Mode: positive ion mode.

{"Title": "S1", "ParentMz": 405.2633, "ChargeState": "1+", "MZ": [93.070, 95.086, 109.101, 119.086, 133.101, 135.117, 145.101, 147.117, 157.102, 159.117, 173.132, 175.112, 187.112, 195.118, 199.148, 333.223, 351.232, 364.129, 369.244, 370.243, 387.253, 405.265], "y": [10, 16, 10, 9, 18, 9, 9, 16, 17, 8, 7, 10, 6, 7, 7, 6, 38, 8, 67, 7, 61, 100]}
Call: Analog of Digitoxigenin (CC12CCC(O)CC1CCC1C2CCC2(C)C(C3=CC(=O)OC3)CCC12O); mass difference +30.0106, +CH2O. Ion C24H37O5+, neutral C24H36O5. The formula is firmer than the structure. RT = 265 s.
Assigned peaks: 93.070 = C7H9+; 95.086 = C7H11+; 109.101 = C8H13+; 119.086 = C9H11+; 133.101 = C10H13+; 135.117 = C10H15+; 145.101 = C11H13+; 147.117 = C11H15+; 157.102 = C12H13+; 159.117 = C12H15+; 173.132 = C13H17+; 175.112 = C12H15O+; 187.112 = C13H15O+; 199.148 = C15H19+; 351.232 = C24H31O2+ loss of 3 H2O; 369.244 = C24H33O3+ loss of 2 H2O; 387.253 = C24H35O4+ loss of H2O; 405.265 = C24H37O5+ (precursor)

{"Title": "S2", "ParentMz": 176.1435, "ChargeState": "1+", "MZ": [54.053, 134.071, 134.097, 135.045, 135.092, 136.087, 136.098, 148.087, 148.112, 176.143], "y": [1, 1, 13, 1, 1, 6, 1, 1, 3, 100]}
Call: The ion is C12H18N+. Confidence 1.00. RT = 705 s.
Assigned peaks: 134.097 = C9H12N+ loss of C3H6; 148.112 = C10H14N+ loss of C2H4; 176.143 = C12H18N+ (precursor)

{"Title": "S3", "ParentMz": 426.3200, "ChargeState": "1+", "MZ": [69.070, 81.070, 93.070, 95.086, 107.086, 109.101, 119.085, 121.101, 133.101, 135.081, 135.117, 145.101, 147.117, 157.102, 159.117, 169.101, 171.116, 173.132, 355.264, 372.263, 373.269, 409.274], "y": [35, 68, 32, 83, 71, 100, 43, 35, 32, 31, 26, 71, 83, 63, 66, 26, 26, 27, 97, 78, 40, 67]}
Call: C24H44NO5+; most likely C24H40O5 as [M+NH4]+. No structure assigned. Class: Steroids and steroid derivatives. Confidence 0.89. RT = 263 s.
Assigned peaks: 69.070 = C5H9+; 81.070 = C6H9+; 93.070 = C7H9+; 95.086 = C7H11+; 107.086 = C8H11+; 109.101 = C8H13+; 119.085 = C9H11+; 121.101 = C9H13+; 133.101 = C10H13+; 135.081 = C9H11O+; 135.117 = C10H15+; 145.101 = C11H13+; 147.117 = C11H15+; 157.102 = C12H13+; 159.117 = C12H15+; 169.101 = C13H13+; 171.116 = C13H15+; 173.132 = C13H17+; 355.264 = C24H35O2+ loss of H9NO3

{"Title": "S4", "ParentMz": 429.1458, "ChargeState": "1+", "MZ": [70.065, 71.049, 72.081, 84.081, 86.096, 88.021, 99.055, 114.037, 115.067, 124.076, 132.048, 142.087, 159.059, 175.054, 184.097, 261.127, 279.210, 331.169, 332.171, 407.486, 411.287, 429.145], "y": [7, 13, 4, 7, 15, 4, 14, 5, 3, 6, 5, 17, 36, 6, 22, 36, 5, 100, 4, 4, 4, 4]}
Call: C15H30N2O8PS+; most likely C15H29N2O8PS as [M+H]+. No structure assigned. Class: Carboxylic acids and derivatives. Confidence 0.94. RT = 170 s.
Candidates for C15H29N2O8PS [M+H]+, with the chance of each: 0.48 butanoyl-4'-phosphopantetheine, CCCC(=O)SCCNC(=O)CCNC(=O)C(O)C(C)(C)COP(=O)(O)O; 0.52 something else
Assigned peaks: 70.065 = C4H8N+; 71.049 = C4H7O+; 72.081 = C4H10N+; 84.081 = C5H10N+; 86.096 = C5H12N+; 88.021 = C3H6NS+; 99.055 = C4H7N2O+; 114.037 = C5H8NS+; 124.076 = C7H10NO+; 132.048 = C5H10NOS+; 142.087 = C7H12NO2+; 159.059 = C6H11N2OS+; 184.097 = C9H14NO3+; 261.127 = C11H21N2O3S+; 331.169 = C15H27N2O4S+ loss of H3PO4; 429.145 = C15H30N2O8PS+ (precursor)

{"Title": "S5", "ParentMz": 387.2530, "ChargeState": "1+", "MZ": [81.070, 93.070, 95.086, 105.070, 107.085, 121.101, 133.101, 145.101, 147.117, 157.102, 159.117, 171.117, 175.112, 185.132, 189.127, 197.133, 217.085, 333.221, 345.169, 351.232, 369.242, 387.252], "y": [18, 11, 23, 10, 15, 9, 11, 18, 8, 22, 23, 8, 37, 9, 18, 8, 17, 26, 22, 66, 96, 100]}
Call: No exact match. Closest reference: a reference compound, CC(CCC(=O)O)C1CCC2C3C(=O)CC4CC(=O)CCC4(C)C3CCC12C ([M+H]+ 389.2686), shifted by -2.0157 (-H2). Likely C24H34O4, observed as [M+H]+. The scaffold is a hypothesis. RT = 278 s.
Assigned peaks: 81.070 = C6H9+; 93.070 = C7H9+; 95.086 = C7H11+; 105.070 = C8H9+; 107.085 = C8H11+; 121.101 = C9H13+; 133.101 = C10H13+; 145.101 = C11H13+; 147.117 = C11H15+; 157.102 = C12H13+; 159.117 = C12H15+; 171.117 = C13H15+; 175.112 = C12H15O+; 185.132 = C14H17+; 189.127 = C13H17O+; 197.133 = C15H17+; 333.221 = C24H29O+ loss of 3 H2O; 351.232 = C24H31O2+ loss of 2 H2O; 369.242 = C24H33O3+ loss of H2O; 387.252 = C24H35O4+ (precursor)

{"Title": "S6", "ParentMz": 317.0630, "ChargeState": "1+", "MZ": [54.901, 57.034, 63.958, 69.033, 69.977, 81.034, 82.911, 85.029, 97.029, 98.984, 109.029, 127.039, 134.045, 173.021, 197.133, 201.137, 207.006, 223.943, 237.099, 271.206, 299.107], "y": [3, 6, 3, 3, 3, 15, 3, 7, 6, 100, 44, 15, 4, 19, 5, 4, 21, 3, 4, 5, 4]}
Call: The ion is C9H18O10P+. Confidence 1.00. RT = 402 s.
Assigned peaks: 57.034 = C3H5O+; 81.034 = C5H5O+; 85.029 = C4H5O2+; 97.029 = C5H5O2+; 98.984 = H4O4P+; 109.029 = C6H5O2+; 127.039 = C6H7O3+; 173.021 = C3H10O6P+; 207.006 = C6H8O6P+

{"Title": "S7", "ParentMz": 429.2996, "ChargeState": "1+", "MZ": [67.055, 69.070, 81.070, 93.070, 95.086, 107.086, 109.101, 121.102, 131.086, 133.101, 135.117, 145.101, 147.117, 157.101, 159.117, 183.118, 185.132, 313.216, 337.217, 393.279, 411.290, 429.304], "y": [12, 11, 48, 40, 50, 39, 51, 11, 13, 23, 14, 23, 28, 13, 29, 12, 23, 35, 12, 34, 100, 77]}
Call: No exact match. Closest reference: Ecdysone, CC(C(O)CCC(C)(C)O)C1CCC2(O)C3=CC(=O)C4CC(O)C(O)CC4(C)C3CCC12C ([M+H-H2O]+ 447.3105), shifted by -18.0106 (-H2O). Ion formula C27H41O4+. The scaffold is a hypothesis. RT = 248 s.
Assigned peaks: 67.055 = C5H7+; 69.070 = C5H9+; 81.070 = C6H9+; 93.070 = C7H9+; 95.086 = C7H11+; 107.086 = C8H11+; 109.101 = C8H13+; 121.102 = C9H13+; 131.086 = C10H11+; 133.101 = C10H13+; 145.101 = C11H13+; 147.117 = C11H15+; 157.101 = C12H13+; 159.117 = C12H15+; 183.118 = C14H15+; 185.132 = C14H17+; 313.216 = C21H29O2+; 393.279 = C27H37O2+ loss of 2 H2O; 411.290 = C27H39O3+ loss of H2O; 429.304 = C27H41O4+ (precursor)

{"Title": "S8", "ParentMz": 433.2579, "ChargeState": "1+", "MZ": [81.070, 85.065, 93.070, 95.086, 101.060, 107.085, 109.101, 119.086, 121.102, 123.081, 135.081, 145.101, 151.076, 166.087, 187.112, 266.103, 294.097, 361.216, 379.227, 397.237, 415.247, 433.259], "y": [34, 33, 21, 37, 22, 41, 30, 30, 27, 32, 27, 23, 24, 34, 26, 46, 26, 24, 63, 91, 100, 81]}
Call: The ion is C25H37O6+. Confidence 1.00. RT = 235 s.
Assigned peaks: 81.070 = C6H9+; 85.065 = C5H9O+; 93.070 = C7H9+; 95.086 = C7H11+; 101.060 = C5H9O2+; 107.085 = C8H11+; 109.101 = C8H13+; 119.086 = C9H11+; 121.102 = C9H13+; 123.081 = C8H11O+; 135.081 = C9H11O+; 145.101 = C11H13+; 151.076 = C9H11O2+; 187.112 = C13H15O+; 361.216 = C25H29O2+ loss of H8O4; 379.227 = C25H31O3+ loss of 3 H2O; 397.237 = C25H33O4+ loss of 2 H2O; 415.247 = C25H35O5+ loss of H2O; 433.259 = C25H37O6+ (precursor)

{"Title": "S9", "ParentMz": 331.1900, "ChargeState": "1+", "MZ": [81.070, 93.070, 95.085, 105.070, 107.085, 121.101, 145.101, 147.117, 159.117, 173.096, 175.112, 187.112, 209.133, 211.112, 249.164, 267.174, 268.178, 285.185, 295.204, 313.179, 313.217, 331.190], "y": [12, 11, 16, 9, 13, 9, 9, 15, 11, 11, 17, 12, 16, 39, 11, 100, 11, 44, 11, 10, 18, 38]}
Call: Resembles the [M+H]+ spectrum of 7beta,18-Dihydroxykaurenolide (C=C1CC23CC1CCC2C1(C)CCCC2(CO)C(=O)OC(C21)C3O, m/z 333.2060); the precursor differs by -H2. Ion C20H27O4+, neutral C20H26O4. The scaffold is a hypothesis. RT = 229 s.
Assigned peaks: 81.070 = C6H9+; 93.070 = C7H9+; 95.085 = C7H11+; 105.070 = C8H9+; 107.085 = C8H11+; 121.101 = C9H13+; 145.101 = C11H13+; 147.117 = C11H15+; 159.117 = C12H15+; 173.096 = C12H13O+; 175.112 = C12H15O+; 209.133 = C16H17+; 211.112 = C15H15O+; 249.164 = C19H21+ loss of CH6O4; 267.174 = C19H23O+ loss of CH2O2 + H2O; 285.185 = C19H25O2+ loss of CH2O2; 313.179 = C20H25O3+ loss of H2O; 331.190 = C20H27O4+ (precursor)

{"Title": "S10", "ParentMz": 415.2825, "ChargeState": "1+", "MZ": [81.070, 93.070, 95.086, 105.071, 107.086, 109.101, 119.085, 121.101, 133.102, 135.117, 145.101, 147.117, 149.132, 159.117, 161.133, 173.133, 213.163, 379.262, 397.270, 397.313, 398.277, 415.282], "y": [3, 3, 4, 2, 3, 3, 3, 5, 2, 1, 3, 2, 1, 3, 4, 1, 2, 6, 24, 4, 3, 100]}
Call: The ion is C24H40NaO4+. Class: Steroids and steroid derivatives. Confidence 0.98. RT = 319 s.
Assigned peaks: 81.070 = C6H9+; 93.070 = C7H9+; 95.086 = C7H11+; 105.071 = C8H9+; 107.086 = C8H11+; 109.101 = C8H13+; 119.085 = C9H11+; 121.101 = C9H13+; 133.102 = C10H13+; 135.117 = C10H15+; 145.101 = C11H13+; 147.117 = C11H15+; 149.132 = C11H17+; 159.117 = C12H15+; 161.133 = C12H17+; 173.133 = C13H17+; 213.163 = C16H21+; 397.270 = C24H38NaO3+ loss of H2O; 415.282 = C24H40NaO4+ (precursor)

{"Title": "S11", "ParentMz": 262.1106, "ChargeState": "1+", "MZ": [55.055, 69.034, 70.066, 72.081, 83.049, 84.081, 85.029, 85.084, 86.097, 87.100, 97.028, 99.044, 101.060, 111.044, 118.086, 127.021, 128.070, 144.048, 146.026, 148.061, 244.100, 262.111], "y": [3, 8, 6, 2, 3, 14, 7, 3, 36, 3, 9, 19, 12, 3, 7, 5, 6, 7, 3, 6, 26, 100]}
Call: Best ion formula, uncertain: C11H20NO4S+. Confidence 0.74. RT = 25 s.
Assigned peaks: 55.055 = C4H7+; 69.034 = C4H5O+; 70.066 = C4H8N+; 72.081 = C4H10N+; 83.049 = C5H7O+; 84.081 = C5H10N+; 85.029 = C4H5O2+; 86.097 = C5H12N+; 97.028 = C5H5O2+; 99.044 = C5H7O2+; 101.060 = C5H9O2+; 111.044 = C6H7O2+; 118.086 = C5H12NO2+; 127.021 = C6H7OS+; 128.070 = C6H10NO2+; 144.048 = C6H10NOS+; 146.026 = C5H8NO2S+; 148.061 = C5H10NO4+; 244.100 = C11H18NO3S+ loss of H2O; 262.111 = C11H20NO4S+ (precursor)

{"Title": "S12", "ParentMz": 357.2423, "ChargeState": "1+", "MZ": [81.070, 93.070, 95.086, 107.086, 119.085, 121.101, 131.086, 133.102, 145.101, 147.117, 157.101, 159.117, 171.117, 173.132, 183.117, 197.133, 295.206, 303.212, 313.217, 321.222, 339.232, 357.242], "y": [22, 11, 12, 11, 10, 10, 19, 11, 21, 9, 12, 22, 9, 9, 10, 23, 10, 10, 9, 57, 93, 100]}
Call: Level 3: related to the [M+H]+ ion of 9-acetyl-17-hydroxy-10,14-dimethyl-20-oxahexacyclo[11.9.0.0<2,10>.0<4,9>.0<14, 19>.0<19,21>]docosane, CC(=O)C12CCCCC1CC1C3CC4OC45CC(O)CCC5(C)C3CCC12C, with -C2H6 (-30.0470 Da). Likely C23H32O3, observed as [M+H]+. The formula is firmer than the structure. RT = 249 s.
Assigned peaks: 81.070 = C6H9+; 93.070 = C7H9+; 95.086 = C7H11+; 107.086 = C8H11+; 119.085 = C9H11+; 121.101 = C9H13+; 131.086 = C10H11+; 133.102 = C10H13+; 145.101 = C11H13+; 147.117 = C11H15+; 157.101 = C12H13+; 159.117 = C12H15+; 171.117 = C13H15+; 183.117 = C14H15+; 197.133 = C15H17+; 295.206 = C21H27O+ loss of C2H6O2; 303.212 = C23H27+ loss of 3 H2O; 321.222 = C23H29O+ loss of 2 H2O; 339.232 = C23H31O2+ loss of H2O; 357.242 = C23H33O3+ (precursor)

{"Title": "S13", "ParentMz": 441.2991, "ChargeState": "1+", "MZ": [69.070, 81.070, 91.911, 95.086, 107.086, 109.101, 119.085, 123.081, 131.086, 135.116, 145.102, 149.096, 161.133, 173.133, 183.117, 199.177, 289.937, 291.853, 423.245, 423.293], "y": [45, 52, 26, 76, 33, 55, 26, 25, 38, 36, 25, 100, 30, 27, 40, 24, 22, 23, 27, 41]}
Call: Best ion formula, uncertain: C28H41O4+. Confidence 0.87. RT = 279 s.
Assigned peaks: 69.070 = C5H9+; 81.070 = C6H9+; 95.086 = C7H11+; 107.086 = C8H11+; 109.101 = C8H13+; 119.085 = C9H11+; 123.081 = C8H11O+; 131.086 = C10H11+; 135.116 = C10H15+; 145.102 = C11H13+; 149.096 = C10H13O+; 161.133 = C12H17+; 173.133 = C13H17+; 183.117 = C14H15+

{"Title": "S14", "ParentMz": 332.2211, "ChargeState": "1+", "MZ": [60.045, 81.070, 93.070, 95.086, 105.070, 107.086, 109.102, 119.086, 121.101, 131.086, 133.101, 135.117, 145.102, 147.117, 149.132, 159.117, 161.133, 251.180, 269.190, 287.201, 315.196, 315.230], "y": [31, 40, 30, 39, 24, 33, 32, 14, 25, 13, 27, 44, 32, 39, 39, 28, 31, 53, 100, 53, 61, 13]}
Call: The ion is C20H30NO3+. Confidence 0.93. RT = 264 s.
Assigned peaks: 81.070 = C6H9+; 93.070 = C7H9+; 95.086 = C7H11+; 105.070 = C8H9+; 107.086 = C8H11+; 109.102 = C8H13+; 119.086 = C9H11+; 121.101 = C9H13+; 131.086 = C10H11+; 133.101 = C10H13+; 135.117 = C10H15+; 145.102 = C11H13+; 147.117 = C11H15+; 149.132 = C11H17+; 159.117 = C12H15+; 161.133 = C12H17+; 251.180 = C19H23+ loss of CH7NO3; 269.190 = C19H25O+ loss of CH5NO2; 287.201 = C19H27O2+ loss of CH3NO; 315.196 = C20H27O3+ loss of NH3

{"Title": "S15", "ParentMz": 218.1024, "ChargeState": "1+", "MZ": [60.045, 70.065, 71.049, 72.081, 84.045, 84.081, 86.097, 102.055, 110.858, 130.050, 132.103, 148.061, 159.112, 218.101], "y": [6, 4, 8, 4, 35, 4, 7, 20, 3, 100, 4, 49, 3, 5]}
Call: C9H16NO5+; most likely C9H15NO5 as [M+H]+. No structure assigned. Class: Carboxylic acids and derivatives. Confidence 0.98. RT = 40 s.
Candidates for C9H15NO5 [M+H]+, with the chance of each: 0.43 2-(butanoylamino)pentanedioic acid, CCCC(=O)NC(CCC(=O)O)C(=O)O; 0.57 something else
Assigned peaks: 60.045 = C2H6NO+; 70.065 = C4H8N+; 71.049 = C4H7O+; 84.045 = C4H6NO+; 84.081 = C5H10N+; 86.097 = C5H12N+; 102.055 = C4H8NO2+; 130.050 = C5H8NO3+ loss of C4H8O2; 132.103 = C6H14NO2+ loss of C3H2O3; 148.061 = C5H10NO4+ loss of C4H6O; 218.101 = C9H16NO5+ (precursor)

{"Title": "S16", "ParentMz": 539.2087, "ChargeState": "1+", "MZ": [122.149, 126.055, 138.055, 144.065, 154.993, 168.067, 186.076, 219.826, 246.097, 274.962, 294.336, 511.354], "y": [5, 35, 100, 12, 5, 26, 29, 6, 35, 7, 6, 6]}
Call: C21H35N2O14+; most likely C21H34N2O14 as [M+H]+. No structure assigned. Class: Organooxygen compounds. Confidence 0.91. RT = 35 s.
Candidates for C21H34N2O14 [M+H]+, with the chance of each: 0.09 CC(=O)NC1C(OC2C(CO)OC(O)C(NC(C)=O)C2OC(C)C(=O)O)OC(CO)C(O)C1OC(C)=O (in silico); 0.08 CC(=O)NC1C(OC2C(CO)OC(O)C(NC(C)=O)C2OC(C)=O)OC(CO)C(O)C1OC(C)C(=O)O (in silico); 0.03 (DAG)(NAM)-None, CC(=O)NC1C(OC2C(CO)OC(O)C(NC(C)=O)C2OC(C)C(=O)O)OC(COC(C)=O)C(O)C1O; 0.80 something else
Assigned peaks: 126.055 = C6H8NO2+; 138.055 = C7H8NO2+; 144.065 = C6H10NO3+; 168.067 = C8H10NO3+; 186.076 = C8H12NO4+; 246.097 = C10H16NO6+

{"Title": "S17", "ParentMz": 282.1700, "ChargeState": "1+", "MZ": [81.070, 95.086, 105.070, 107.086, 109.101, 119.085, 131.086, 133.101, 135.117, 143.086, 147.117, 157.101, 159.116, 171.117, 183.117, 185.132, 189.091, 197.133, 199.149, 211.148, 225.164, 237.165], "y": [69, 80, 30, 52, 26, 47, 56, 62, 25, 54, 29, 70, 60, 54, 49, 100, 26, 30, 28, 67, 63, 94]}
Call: C15H24NO4+; most likely C15H20O4 as [M+NH4]+. No structure assigned. Confidence 0.97. RT = 241 s.
Assigned peaks: 81.070 = C6H9+; 95.086 = C7H11+; 105.070 = C8H9+; 107.086 = C8H11+; 109.101 = C8H13+; 119.085 = C9H11+; 131.086 = C10H11+; 133.101 = C10H13+; 135.117 = C10H15+; 143.086 = C11H11+; 147.117 = C11H15+; 157.101 = C12H13+; 159.116 = C12H15+; 171.117 = C13H15+; 183.117 = C14H15+ loss of CH9NO4; 185.132 = C14H17+ loss of CH7NO4; 189.091 = C12H13O2+ loss of C3H11NO2

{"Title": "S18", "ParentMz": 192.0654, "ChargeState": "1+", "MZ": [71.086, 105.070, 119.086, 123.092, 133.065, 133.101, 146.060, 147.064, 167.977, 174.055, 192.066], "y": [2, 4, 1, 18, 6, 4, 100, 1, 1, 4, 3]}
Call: C10H10NO3+; most likely C10H9NO3 as [M+H]+. No structure assigned. Confidence 0.96. RT = 143 s.
Candidates for C10H9NO3 [M+H]+, with the chance of each: 0.22 (2-oxo-2,3-dihydro-1H-indol-3-yl)acetic acid, O=C(O)CC1C(O)=Nc2ccccc21; 0.06 3-oxo-2,4-dihydro-1H-quinoline-2-carboxylic acid, O=C(O)C1Nc2ccccc2CC1=O; 0.03 2-oxo-1,2,3,4-tetrahydroquinoline-4-carboxylic acid, O=C(O)C1CC(O)=Nc2ccccc21; 0.03 5-hydroxyindole-3-acetic acid, O=C(O)Cc1c[nH]c2ccc(O)cc12; 0.66 something else
Assigned peaks: 133.065 = C9H9O+ loss of CHNO2; 146.060 = C9H8NO+ loss of CH2O2; 192.066 = C10H10NO3+ (precursor)

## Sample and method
Species: Rattus norvegicus
Acquired on: Q Exactive
Preparation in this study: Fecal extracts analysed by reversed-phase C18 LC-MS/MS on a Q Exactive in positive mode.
Sample: material: feces; setting: normal light-dark cycle; treatment: prebiotic diet
Project: ONR Primary - Rat - fecal
